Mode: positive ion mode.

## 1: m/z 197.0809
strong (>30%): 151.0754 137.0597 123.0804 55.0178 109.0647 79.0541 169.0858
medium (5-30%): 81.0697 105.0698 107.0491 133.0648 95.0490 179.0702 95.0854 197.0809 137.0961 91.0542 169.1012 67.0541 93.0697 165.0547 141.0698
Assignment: Ion formula C10H13O4+; adduct and structure open. It comes off at 4.4 min.
Annotated peaks: 197.0809 C10H13O4+ (precursor) | 179.0702 C10H11O3+ (H2O lost) | 169.0858 C9H13O3+ (CO lost) | 165.0547 C9H9O3+ (CH4O lost) | 151.0754 C9H11O2+ (CH2O2 lost) | 137.0597 C8H9O2+ (C2H4O2 lost) | 133.0648 C9H9O+ (CH2O2 + H2O lost) | 123.0804 C8H11O+ (C2H2O3 lost) | 109.0647 C7H9O+ (C3H4O3 lost) | 107.0491 C7H7O+ (C3H6O3 lost) | 105.0698 C8H9+ (C2H4O4 lost) | 95.0854 C7H11+ | 95.0490 C6H7O+ | 93.0697 C7H9+ | 91.0542 C7H7+ | 81.0697 C6H9+ | 79.0541 C6H7+ | 67.0541 C5H7+ | 55.0178 C3H3O+

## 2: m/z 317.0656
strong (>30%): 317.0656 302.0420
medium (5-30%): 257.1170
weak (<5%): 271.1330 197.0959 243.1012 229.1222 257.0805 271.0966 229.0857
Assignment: Ion formula C16H13O7+; adduct and structure open. It comes off at 4.4 min.
Annotated peaks: 317.0656 C16H13O7+ (precursor) | 302.0420 C15H10O7+•

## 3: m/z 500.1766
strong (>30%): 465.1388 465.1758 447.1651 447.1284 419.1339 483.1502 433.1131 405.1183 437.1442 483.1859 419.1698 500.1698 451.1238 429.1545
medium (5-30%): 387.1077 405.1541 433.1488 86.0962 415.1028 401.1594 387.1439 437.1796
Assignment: Ion formula C22H30NO12+; adduct and structure open. It comes off at 4.5 min.
Annotated peaks: 500.1698 C22H30NO12+ (precursor) | 483.1502 C22H27O12+ (NH3 lost) | 465.1388 C22H25O11+ (H2O + NH3 lost) | 451.1238 C21H23O11+ (CH7NO lost) | 447.1284 C22H23O10+ (2 H2O + NH3 lost) | 437.1442 C21H25O10+ (CH5NO2 lost) | 433.1131 C21H21O10+ (CH9NO2 lost) | 419.1339 C21H23O9+ (CH7NO3 lost) | 415.1028 C21H19O9+ (CH11NO3 lost) | 405.1541 C21H25O8+ (CH5NO4 lost) | 405.1183 C20H21O9+ (C2H9NO3 lost) | 387.1439 C21H23O7+ | 387.1077 C20H19O8+

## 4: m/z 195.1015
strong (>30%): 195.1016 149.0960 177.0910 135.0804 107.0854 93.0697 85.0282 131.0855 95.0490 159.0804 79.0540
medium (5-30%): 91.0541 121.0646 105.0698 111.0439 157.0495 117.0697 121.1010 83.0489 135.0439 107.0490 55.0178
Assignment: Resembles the [M+H]+ spectrum of Dihydroactinidiolide (CC1(C)CCCC2(C)OC(=O)C=C12, m/z 181.1223); the precursor differs by +O -H2. Formula C11H14O3, [M+H]+. The formula is firmer than the structure. It comes off at 4.5 min.
Annotated peaks: 195.1016 C11H15O3+ (precursor) | 177.0910 C11H13O2+ (H2O lost) | 159.0804 C11H11O+ (2 H2O lost) | 149.0960 C10H13O+ (CH2O2 lost) | 135.0804 C9H11O+ (C2H4O2 lost) | 135.0439 C8H7O2+ (C3H8O lost) | 121.1010 C9H13+ (C2H2O3 lost) | 121.0646 C8H9O+ (C3H6O2 lost) | 117.0697 C9H9+ (C2H6O3 lost) | 111.0439 C6H7O2+ (C5H8O lost) | 107.0854 C8H11+ (C3H4O3 lost) | 107.0490 C7H7O+ (C4H8O2 lost) | 105.0698 C8H9+ (C3H6O3 lost) | 95.0490 C6H7O+ | 93.0697 C7H9+ | 91.0541 C7H7+ | 83.0489 C5H7O+ | 79.0540 C6H7+ | 55.0178 C3H3O+

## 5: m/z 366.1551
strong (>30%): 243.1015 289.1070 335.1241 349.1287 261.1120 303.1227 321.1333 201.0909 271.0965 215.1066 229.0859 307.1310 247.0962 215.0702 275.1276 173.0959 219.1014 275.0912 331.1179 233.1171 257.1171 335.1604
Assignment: Ion formula C18H24NO7+; adduct and structure open. It comes off at 4.6 min.
Annotated peaks: 349.1287 C18H21O7+ (NH3 lost) | 331.1179 C18H19O6+ (H2O + NH3 lost) | 321.1333 C17H21O6+ (CH3NO lost) | 303.1227 C17H19O5+ (CH5NO2 lost) | 289.1070 C16H17O5+ (C2H7NO2 lost) | 275.1276 C16H19O4+ (C2H5NO3 lost) | 275.0912 C15H15O5+ (C3H9NO2 lost) | 271.0965 C16H15O4+ (C2H9NO3 lost) | 261.1120 C15H17O4+ | 257.1171 C16H17O3+ | 247.0962 C14H15O4+ | 243.1015 C15H15O3+ | 233.1171 C14H17O3+ | 229.0859 C14H13O3+ | 219.1014 C13H15O3+ | 215.1066 C14H15O2+ | 215.0702 C13H11O3+ | 201.0909 C13H13O2+ | 173.0959 C12H13O+

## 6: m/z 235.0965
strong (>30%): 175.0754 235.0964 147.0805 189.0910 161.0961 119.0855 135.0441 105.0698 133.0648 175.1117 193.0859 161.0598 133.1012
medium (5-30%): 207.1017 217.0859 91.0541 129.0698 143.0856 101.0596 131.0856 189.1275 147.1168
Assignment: Ion formula C13H15O4+; adduct and structure open. It comes off at 4.9 min.
Annotated peaks: 235.0964 C13H15O4+ (precursor) | 217.0859 C13H13O3+ (H2O lost) | 207.1017 C12H15O3+ (CO lost) | 193.0859 C11H13O3+ (C2H2O lost) | 189.0910 C12H13O2+ (CH2O2 lost) | 175.0754 C11H11O2+ (C2H4O2 lost) | 161.0961 C11H13O+ (C2H2O3 lost) | 161.0598 C10H9O2+ (C3H6O2 lost) | 147.1168 C11H15+ (C2O4 lost) | 147.0805 C10H11O+ (C3H4O3 lost) | 143.0856 C11H11+ (C2H4O4 lost) | 135.0441 C8H7O2+ | 133.1012 C10H13+ | 133.0648 C9H9O+ | 131.0856 C10H11+ | 129.0698 C10H9+ | 119.0855 C9H11+ | 105.0698 C8H9+ | 101.0596 C5H9O2+ | 91.0541 C7H7+

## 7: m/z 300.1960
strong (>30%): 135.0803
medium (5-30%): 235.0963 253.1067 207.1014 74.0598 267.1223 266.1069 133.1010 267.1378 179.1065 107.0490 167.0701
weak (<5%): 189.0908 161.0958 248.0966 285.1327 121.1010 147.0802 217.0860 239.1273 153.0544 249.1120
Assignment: C19H26NO2+; most likely C19H25NO2 as [M+H]+. No structure assigned. It comes off at 5.1 min.
Annotated peaks: 189.0908 C12H13O2+ | 179.1065 C11H15O2+ | 161.0958 C11H13O+ | 135.0803 C9H11O+ | 133.1010 C10H13+ | 121.1010 C9H13+ | 107.0490 C7H7O+ | 74.0598 C3H8NO+

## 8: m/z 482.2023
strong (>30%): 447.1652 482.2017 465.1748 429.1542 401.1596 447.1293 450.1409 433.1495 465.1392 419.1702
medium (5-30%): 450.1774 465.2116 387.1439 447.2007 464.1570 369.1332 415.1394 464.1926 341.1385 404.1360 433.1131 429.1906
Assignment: Ion formula C23H32NO10+; adduct and structure open. It comes off at 5.3 min.
Annotated peaks: 482.2017 C23H32NO10+ (precursor) | 465.1748 C23H29O10+ (NH3 lost) | 447.1652 C23H27O9+ (H2O + NH3 lost) | 433.1495 C22H25O9+ (CH7NO lost) | 429.1542 C23H25O8+ (2 H2O + NH3 lost) | 419.1702 C22H27O8+ (CH5NO2 lost) | 401.1596 C22H25O7+ (CH7NO3 lost) | 387.1439 C21H23O7+ (C2H9NO3 lost) | 369.1332 C21H21O6+ | 341.1385 C20H21O5+

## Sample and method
Acquired on: Orbitrap Fusion Lumos
Method: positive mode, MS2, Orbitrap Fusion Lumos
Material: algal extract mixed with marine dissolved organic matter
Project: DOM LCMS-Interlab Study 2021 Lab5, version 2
